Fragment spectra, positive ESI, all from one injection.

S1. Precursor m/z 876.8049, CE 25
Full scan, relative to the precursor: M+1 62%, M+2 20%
81.071  6.5 = C6H9+
83.086  5.8 = C6H11+
85.102  3.1
93.071  1.7
95.086  11.0 = C7H11+
97.102  5.3 = C7H13+
109.102  6.8 = C8H13+
111.117  2.4
121.102  3.1
123.118  4.0 = C9H15+
135.117  4.1 = C10H15+
137.132  2.3
149.133  2.3
151.149  1.2
163.148  1.3
239.238  3.8
247.242  2.2
253.258  1.2
263.238  2.6
265.253  5.6
297.931  1.2
339.291  1.8
575.506  24.1 = C37H67O4+
577.522  100.0 = C37H69O4+
579.538  19.7 = C37H71O4+
603.537  77.7 = C39H71O4+
603.630  1.1
605.544  1.6
Identity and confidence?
triacylglycerol; TG 52:2; C55H102O6; [M+NH4]+. RT = 1028 s

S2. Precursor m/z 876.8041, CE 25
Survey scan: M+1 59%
81.071  5.3 = C6H9+
83.086  5.1 = C6H11+
85.102  1.9
95.086  8.5 = C7H11+
97.102  4.1 = C7H13+
109.102  5.3 = C8H13+
111.118  2.1
121.102  3.3
123.118  2.7
135.118  3.2
137.133  1.4
149.133  1.8
151.149  1.3
165.165  1.0
239.238  2.9
247.243  2.9
265.253  9.2
313.275  1.2
339.291  1.7
575.505  1.0
577.521  100.0
579.529  1.0
603.537  56.2
What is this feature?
Level 3: TG 52:2 | C55H102O6 | [M+NH4]+. Only the total of carbons and double bonds is known. RT = 1021 s

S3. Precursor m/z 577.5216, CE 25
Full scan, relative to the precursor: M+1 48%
79.055  1.1 = C6H7+
81.071  12.8 = C6H9+
83.086  12.4 = C6H11+
85.066  0.8 = C5H9O+
85.102  7.1 = C6H13+
93.071  1.9 = C7H9+
95.086  18.8 = C7H11+
97.102  8.9 = C7H13+
99.081  0.6
107.086  1.8 = C8H11+
109.102  11.7 = C8H13+
111.118  3.9 = C8H15+
121.102  5.7 = C9H13+
123.118  5.7 = C9H15+
125.133  1.2 = C9H17+
135.117  5.6 = C10H15+
137.133  2.9 = C10H17+
149.133  2.9 = C11H17+
151.149  2.1 = C11H19+
153.128  0.7
163.149  1.4 = C12H19+
165.164  1.6 = C12H21+
221.227  1.0 = C16H29+
239.238  7.1
247.243  2.8
265.254  8.2
313.275  0.7
577.521  100.0 = C37H69O4+ (precursor)
Annotation?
Composition C37H69O4+; not identified further. Class: Glycerolipids. RT = 1023 s

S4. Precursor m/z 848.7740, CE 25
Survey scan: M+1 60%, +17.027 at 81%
79.055  1.2
81.071  7.8 = C6H9+
83.086  5.5 = C6H11+
85.102  3.5
93.071  1.4
95.086  9.6 = C7H11+
97.102  4.0 = C7H13+
107.086  1.2
109.102  5.7 = C8H13+
111.118  1.9
121.102  2.5
123.118  4.6 = C9H15+
135.117  2.9
137.133  2.7
149.133  1.6
237.223  2.5
239.238  6.3 = C16H31O+
245.227  1.9
263.238  3.9
265.254  2.5
313.275  4.2
547.473  1.7
549.490  26.7
551.506  38.2
575.505  100.0
577.521  27.3
579.538  2.9
603.535  2.8
Annotation?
Lipid: TG 50:2 (C53H98O6, [M+NH4]+). RT = 1018 s

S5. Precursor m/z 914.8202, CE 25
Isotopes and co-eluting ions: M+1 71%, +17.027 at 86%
81.071  28.1 = C6H9+
83.086  16.5 = C6H11+
85.102  8.2 = C6H13+
93.071  11.6 = C7H9+
95.086  35.4 = C7H11+
97.102  13.3 = C7H13+
107.086  12.1 = C8H11+
109.102  23.0 = C8H13+
121.102  18.1 = C9H13+
123.118  11.4 = C9H15+
135.117  16.3 = C10H15+
149.133  8.4 = C11H17+
265.253  12.5
289.254  11.2 = C20H33O+
303.270  9.6 = C21H35O+
339.290  14.2
577.522  64.2 = C37H69O4+
589.522  11.3
591.537  68.5
599.508  12.9 = C39H67O4+
601.523  27.4 = C39H69O4+
603.539  11.5 = C39H71O4+
615.537  100.0
617.553  42.5
619.568  9.8
627.537  46.8
629.555  8.3 = C41H73O4+
641.553  54.8 = C42H73O4+
Annotation?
triacylglycerol; TG 55:4; C58H104O6; [M+NH4]+. RT = 1023 s

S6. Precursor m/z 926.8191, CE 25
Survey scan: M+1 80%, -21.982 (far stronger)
81.071  14.8 = C6H9+
83.086  7.7 = C6H11+
91.055  11.4 = C7H7+
93.071  7.4 = C7H9+
95.086  16.9 = C7H11+
97.102  7.6 = C7H13+
105.071  7.8 = C8H9+
107.086  7.0 = C8H11+
109.102  10.3 = C8H13+
117.071  6.5 = C9H9+
119.086  14.2 = C9H11+
121.102  10.8 = C9H13+
131.086  8.1 = C10H11+
133.102  11.7 = C10H13+
135.118  8.2 = C10H15+
147.118  7.0 = C11H15+
189.165  6.9 = C14H21+
203.180  33.1 = C15H23+
265.254  7.6
269.227  19.5
287.238  16.3
339.291  21.8
341.306  22.9
577.521  6.8
579.536  8.9
605.553  100.0 = C39H73O4+
625.522  26.1 = C41H69O4+
627.537  30.3
Best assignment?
Likely formula C59H104O6 ([M+NH4]+, ion C59H108NO6+). Class: Glycerolipids. RT = 1025 s

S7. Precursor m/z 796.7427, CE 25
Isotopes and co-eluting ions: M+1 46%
81.071  4.4 = C6H9+
83.087  3.5
85.102  4.3 = C6H13+
95.086  8.2 = C7H11+
97.102  2.8
109.102  5.6 = C8H13+
111.118  2.1
123.117  3.4
125.133  1.0
137.133  1.7
211.206  5.3
239.238  7.3
313.276  1.4
495.443  2.2
523.474  100.0
551.506  51.6
579.542  1.1
Annotation?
[M+NH4]+ of TG 46:0, C49H94O6 (rule-based lipid annotation). RT = 1020 s

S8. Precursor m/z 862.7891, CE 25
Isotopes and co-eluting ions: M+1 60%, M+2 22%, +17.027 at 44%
81.071  15.1 = C6H9+
83.086  9.4 = C6H11+
85.102  5.1 = C6H13+
93.071  3.0
95.086  18.2 = C7H11+
97.102  8.2 = C7H13+
109.102  10.1 = C8H13+
111.118  4.0
121.102  7.0 = C9H13+
123.118  7.5 = C9H15+
135.117  6.9 = C10H15+
137.134  3.6
239.237  7.4
263.239  4.2 = C18H31O+
264.270  10.4 = C18H34N+
265.251  4.4
265.274  5.7
313.274  6.4
339.291  3.8
549.486  2.9
561.491  7.3 = C36H65O4+
563.505  60.4
565.521  49.3
575.506  54.2
577.521  50.4
589.522  100.0
591.539  7.0 = C38H71O4+
603.536  14.2
What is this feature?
triacylglycerol; TG 51:2; C54H100O6; [M+NH4]+. Sum composition; the individual chains are not resolved. RT = 1021 s

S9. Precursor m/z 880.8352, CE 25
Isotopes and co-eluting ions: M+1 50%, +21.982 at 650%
81.071  7.3 = C6H9+
83.086  5.6 = C6H11+
85.102  5.2 = C6H13+
88.113  5.3 = C5H14N+
95.086  10.6 = C7H11+
97.102  6.4 = C7H13+
97.857  6.3
97.865  2.7
109.102  7.7 = C8H13+
111.118  2.8
123.118  3.6
239.238  4.1 = C16H31O+
267.270  5.3 = C18H35O+
576.507  4.8
577.518  3.2
578.525  8.5
579.536  100.0
580.542  6.8
581.542  5.9
597.489  2.9
598.492  6.3
599.506  2.4
600.508  5.2
602.529  5.4
606.558  6.0
607.568  57.5
623.505  5.6
624.508  11.6
Best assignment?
Level 3: TG 52:0 | C55H106O6 | [M+NH4]+. RT = 1019 s

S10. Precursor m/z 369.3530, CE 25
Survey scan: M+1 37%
81.071  9.3 = C6H9+
83.086  4.7 = C6H11+
95.086  9.7 = C7H11+
97.102  4.3 = C7H13+
109.102  11.7 = C8H13+
111.118  3.7 = C8H15+
121.102  5.7 = C9H13+
123.118  6.0 = C9H15+
133.102  3.8 = C10H13+
135.118  15.1 = C10H15+
147.117  19.6 = C11H15+
149.133  10.4 = C11H17+
161.133  23.4 = C12H17+
163.149  4.5 = C12H19+
175.149  10.6 = C13H19+
189.164  7.5
201.165  3.6 = C15H21+
203.180  5.6 = C15H23+
215.180  7.6
219.212  4.0
229.196  4.2 = C17H25+
233.227  5.3
243.212  8.1
257.228  5.4 = C19H29+
259.243  5.7
273.258  3.9
287.274  4.2
369.353  100.0 = C27H45+ (precursor)
What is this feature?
Composition C27H45+; not identified further. May be an in-source fragment. RT = 1019 s

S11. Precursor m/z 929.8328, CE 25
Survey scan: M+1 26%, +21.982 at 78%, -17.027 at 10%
81.071  40.9 = C6H9+
83.086  26.0 = C6H11+
85.102  12.5 = C6H13+
91.055  13.3 = C7H7+
93.071  15.0 = C7H9+
95.086  42.6 = C7H11+
96.090  16.4
97.102  15.4 = C7H13+
105.071  15.7 = C8H9+
109.102  28.1 = C8H13+
119.086  12.2 = C9H11+
121.102  24.4 = C9H13+
123.118  13.8 = C9H15+
133.102  13.2 = C10H13+
135.118  16.3 = C10H15+
315.269  15.1
316.273  21.2
577.521  26.5 = C32H69N2O6+
578.524  69.9
579.528  100.0
580.531  50.0
604.541  12.3
628.540  33.6
629.544  62.2 = C40H71NO4+•
630.549  45.3 = C40H72NO4+
654.555  32.3
655.560  61.1 = C42H73NO4+•
656.563  46.3
Which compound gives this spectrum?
Composition C58H109N2O6+; not identified further. Another ion of the same compound would help confirm this. RT = 1015 s

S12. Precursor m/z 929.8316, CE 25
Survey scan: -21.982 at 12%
81.071  38.4 = C6H9+
83.086  21.3 = C6H11+
91.055  22.0 = C7H7+
95.086  47.2 = C7H11+
97.102  21.0 = C7H13+
105.071  16.8 = C8H9+
109.102  25.9 = C8H13+
119.086  21.7 = C9H11+
121.102  20.5 = C9H13+
133.102  17.8 = C10H13+
203.180  38.4 = C15H23+
204.184  28.3
270.231  18.8
288.241  18.3
339.291  19.0 = C21H39O3+
340.294  23.5
341.303  27.4
342.309  22.2
602.526  23.7
604.541  23.3
606.557  61.1
607.560  100.0
608.563  58.0
627.528  26.7 = C40H69NO4+•
628.536  29.1 = C40H70NO4+
629.549  59.5 = C36H73N2O6+
630.555  72.3
632.572  18.4
What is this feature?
Composition C58H109N2O6+; not identified further. Another ion of the same compound would help confirm this. RT = 1022 s

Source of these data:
Sample origin: Mus musculus
Acquired on: Thermo Q Exactive Plus Orbitrap
Run details: method: positive mode, reversed phase C18; time: 16 weeks; material: liver; genotype: wild type; treatment: high-fat diet; chromatography: Reversed phase; ACQUITY UPLC CSH C18 (100 x 2.1mm,1.7um)
Study: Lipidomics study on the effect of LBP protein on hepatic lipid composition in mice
